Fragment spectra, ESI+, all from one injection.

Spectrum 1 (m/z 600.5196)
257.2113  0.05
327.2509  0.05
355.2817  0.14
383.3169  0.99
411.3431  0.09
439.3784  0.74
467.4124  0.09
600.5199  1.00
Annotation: triacylglycerol; TG 32:0; C35H66O6; [M+NH4]+. It comes off at 7.8 min.
Annotated peaks: 257.2113 C15H29O3+ | 383.3169 C23H43O4+ | 439.3784 C27H51O4+ (loss of C8H19NO2) | 600.5199 C35H70NO6+ (precursor)

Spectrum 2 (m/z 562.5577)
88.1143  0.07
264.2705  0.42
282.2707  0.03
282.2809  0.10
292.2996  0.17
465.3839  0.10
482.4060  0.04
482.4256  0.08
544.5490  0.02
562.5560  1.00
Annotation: Level 4: C37H72NO2+. It comes off at 7.8 min.
Annotated peaks: 282.2809 C18H36NO+ | 292.2996 C20H38N+ | 562.5560 C37H72NO2+ (precursor)

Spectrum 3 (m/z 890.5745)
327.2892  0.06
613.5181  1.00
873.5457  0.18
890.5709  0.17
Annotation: Likely formula C46H81O13P ([M+NH4]+, ion C46H85NO13P+). Likely class: Glycerophospholipids. It comes off at 5.5 min.
Annotated peaks: 327.2892 C20H39O3+ | 613.5181 C40H69O4+ | 873.5457 C46H82O13P+ (loss of NH3) | 890.5709 C46H85NO13P+ (precursor)

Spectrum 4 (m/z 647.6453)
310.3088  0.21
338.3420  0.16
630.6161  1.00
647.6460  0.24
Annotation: Best ion formula, uncertain: C42H83N2O2+. It comes off at 9.6 min.
Annotated peaks: 310.3088 C20H40NO+ | 338.3420 C22H44NO+ | 630.6161 C42H80NO2+ (loss of NH3) | 647.6460 C42H83N2O2+ (precursor)

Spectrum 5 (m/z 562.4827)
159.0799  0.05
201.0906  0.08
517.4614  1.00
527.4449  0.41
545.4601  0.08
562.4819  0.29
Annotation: Best ion formula, uncertain: C35H64NO4+. It comes off at 7.2 min.
Ranked candidates for C35H60O4 [M+NH4]+: CC(C)CCCC1(C)C(CCC(C)C)CC2(CCC(C)C)C(=O)C1(C(=O)C(C)C)C(=O)C(CCC(C)C)=C2O (0.18) | something else (0.82)
Annotated peaks: 159.0799 C11H11O+ | 201.0906 C13H13O2+ | 517.4614 C34H61O3+ (loss of CH3NO) | 527.4449 C35H59O3+ (loss of H2O + NH3) | 545.4601 C35H61O4+ (loss of NH3) | 562.4819 C35H64NO4+ (precursor)

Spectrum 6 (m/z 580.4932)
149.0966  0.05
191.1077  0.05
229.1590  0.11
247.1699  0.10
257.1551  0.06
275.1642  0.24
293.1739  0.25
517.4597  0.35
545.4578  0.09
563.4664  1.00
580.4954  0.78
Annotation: Likely formula C35H62O5 ([M+NH4]+, ion C35H66NO5+). It comes off at 6.8 min.
Annotated peaks: 149.0966 C10H13O+ | 191.1077 C12H15O2+ | 229.1590 C16H21O+ | 247.1699 C16H23O2+ | 257.1551 C17H21O2+ | 275.1642 C17H23O3+ | 293.1739 C17H25O4+ | 517.4597 C34H61O3+ (loss of CH5NO2) | 545.4578 C35H61O4+ (loss of H2O + NH3) | 563.4664 C35H63O5+ (loss of NH3) | 580.4954 C35H66NO5+ (precursor)

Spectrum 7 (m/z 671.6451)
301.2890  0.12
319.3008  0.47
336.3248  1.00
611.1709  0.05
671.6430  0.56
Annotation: The ion is C44H83N2O2+. It comes off at 3.9 min.
Annotated peaks: 301.2890 C22H37+ | 319.3008 C22H39O+ | 336.3248 C22H42NO+ | 671.6430 C44H83N2O2+ (precursor)

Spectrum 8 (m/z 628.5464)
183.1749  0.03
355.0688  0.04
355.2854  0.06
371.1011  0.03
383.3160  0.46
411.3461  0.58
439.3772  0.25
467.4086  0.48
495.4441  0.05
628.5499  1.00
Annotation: Best ion formula, uncertain: C37H74NO6+. It comes off at 8.3 min.
Annotated peaks: 183.1749 C12H23O+ | 355.2854 C21H39O4+ | 383.3160 C23H43O4+ | 411.3461 C25H47O4+ | 439.3772 C27H51O4+ (loss of C10H23NO2) | 467.4086 C29H55O4+ (loss of C8H19NO2) | 628.5499 C37H74NO6+ (precursor)

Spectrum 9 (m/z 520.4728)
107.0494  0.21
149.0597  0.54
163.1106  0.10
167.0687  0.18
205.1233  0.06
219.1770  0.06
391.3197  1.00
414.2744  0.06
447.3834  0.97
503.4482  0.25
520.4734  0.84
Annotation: The ion is C33H62NO3+. Likely class: Fatty Acyls. It comes off at 7.7 min.
Annotated peaks: 107.0494 C7H7O+ | 149.0597 C9H9O2+ | 205.1233 C13H17O2+ | 391.3197 C25H43O3+ (loss of C8H19N) | 447.3834 C29H51O3+ (loss of C4H11N) | 503.4482 C33H59O3+ (loss of NH3) | 520.4734 C33H62NO3+ (precursor)

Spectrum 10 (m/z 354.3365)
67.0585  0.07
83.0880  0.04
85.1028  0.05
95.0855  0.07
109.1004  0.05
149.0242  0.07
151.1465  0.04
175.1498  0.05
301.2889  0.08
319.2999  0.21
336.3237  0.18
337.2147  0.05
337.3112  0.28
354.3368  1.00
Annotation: The ion is C22H44NO2+. It comes off at 2.6 min.
Annotated peaks: 95.0855 C7H11+ | 109.1004 C8H13+ | 301.2889 C22H37+ (loss of 2 H2O + NH3) | 319.2999 C22H39O+ (loss of H2O + NH3) | 337.3112 C22H41O2+ (loss of NH3) | 354.3368 C22H44NO2+ (precursor)

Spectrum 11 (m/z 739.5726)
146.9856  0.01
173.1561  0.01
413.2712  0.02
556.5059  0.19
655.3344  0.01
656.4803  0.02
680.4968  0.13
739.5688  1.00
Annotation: Likely formula C40H81N2O6P ([M+Na]+, ion C40H81N2NaO6P+). Likely class: Sphingolipids. It comes off at 5.8 min.
Annotated peaks: 680.4968 C37H72NNaO6P+ (loss of C3H9N) | 739.5688 C40H81N2NaO6P+ (precursor)

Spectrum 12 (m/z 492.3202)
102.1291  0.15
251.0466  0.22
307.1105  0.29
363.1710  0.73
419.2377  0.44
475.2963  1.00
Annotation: Likely formula C28H43O4P ([M+NH4]+, ion C28H47NO4P+). Likely class: Organic phosphoric acids and derivatives. It comes off at 2.9 min.
Ranked candidates for C28H43O4P [M+NH4]+: bis(2,4-ditert-butylphenyl) hydrogen phosphate, CC(C)(C)c1ccc(OP(=O)(O)Oc2ccc(C(C)(C)C)cc2C(C)(C)C)c(C(C)(C)C)c1 (0.62) | something else (0.38)
Annotated peaks: 251.0466 C12H12O4P+ | 307.1105 C16H20O4P+ (loss of C12H27N) | 363.1710 C20H28O4P+ (loss of C8H19N) | 475.2963 C28H44O4P+ (loss of NH3)

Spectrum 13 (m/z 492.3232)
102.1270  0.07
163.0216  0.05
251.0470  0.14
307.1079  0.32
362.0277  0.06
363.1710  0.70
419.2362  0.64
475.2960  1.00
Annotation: Likely formula C28H43O4P ([M+NH4]+, ion C28H47NO4P+). Likely class: Organic phosphoric acids and derivatives. It comes off at 2.4 min.
Ranked candidates for C28H43O4P [M+NH4]+: bis(2,4-ditert-butylphenyl) hydrogen phosphate, CC(C)(C)c1ccc(OP(=O)(O)Oc2ccc(C(C)(C)C)cc2C(C)(C)C)c(C(C)(C)C)c1 (0.62) | something else (0.38)
Annotated peaks: 251.0470 C12H12O4P+ | 307.1079 C16H20O4P+ (loss of C12H27N) | 363.1710 C20H28O4P+ (loss of C8H19N) | 419.2362 C24H36O4P+ (loss of C4H11N) | 475.2960 C28H44O4P+ (loss of NH3)

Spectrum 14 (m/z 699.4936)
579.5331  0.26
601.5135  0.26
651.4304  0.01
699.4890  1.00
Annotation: Likely formula C37H73O8P ([M+Na]+, ion C37H73NaO8P+). Likely class: Glycerophospholipids. It comes off at 6.8 min.
Annotated peaks: 579.5331 C35H72NaO4+ (loss of C2HO4P) | 601.5135 C37H70NaO4+ (loss of H3PO4) | 699.4890 C37H73NaO8P+ (precursor)

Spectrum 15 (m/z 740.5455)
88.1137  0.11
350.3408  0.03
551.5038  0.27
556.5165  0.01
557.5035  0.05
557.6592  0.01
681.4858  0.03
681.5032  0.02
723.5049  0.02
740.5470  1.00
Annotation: Best ion formula, uncertain: C38H79NO10P+. It comes off at 5.8 min.
Annotated peaks: 350.3408 C23H44NO+ | 551.5038 C35H67O4+ (loss of C3H12NO6P) | 557.5035 C34H70O3P+ (loss of C4H9NO7) | 681.5032 C36H74O9P+ (loss of C2H5NO) | 740.5470 C38H79NO10P+ (precursor)

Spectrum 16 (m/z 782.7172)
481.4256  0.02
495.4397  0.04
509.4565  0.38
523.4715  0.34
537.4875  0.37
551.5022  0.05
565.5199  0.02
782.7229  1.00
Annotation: Best ion formula, uncertain: C48H96NO6+. It comes off at 10.3 min.
Annotated peaks: 481.4256 C30H57O4+ | 495.4397 C31H59O4+ | 509.4565 C32H61O4+ | 523.4715 C33H63O4+ | 537.4875 C34H65O4+ | 551.5022 C35H67O4+ | 565.5199 C36H69O4+ | 782.7229 C48H96NO6+ (precursor)

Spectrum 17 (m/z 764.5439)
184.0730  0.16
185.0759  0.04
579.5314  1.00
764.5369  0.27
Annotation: phosphatidylserine; PS 34:0; C40H78NO10P; [M+H]+. It comes off at 7.6 min.
Annotated peaks: 579.5314 C37H71O4+ (loss of C3H8NO6P) | 764.5369 C40H79NO10P+ (precursor)

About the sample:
Material: lipid standards
Run type: standard
Method: reversed phase LC-QTOF
Data set: Metabolomics Workbench ST000758 - GNPS - Effects of caloric restriction in HCR/LCR rats
Repository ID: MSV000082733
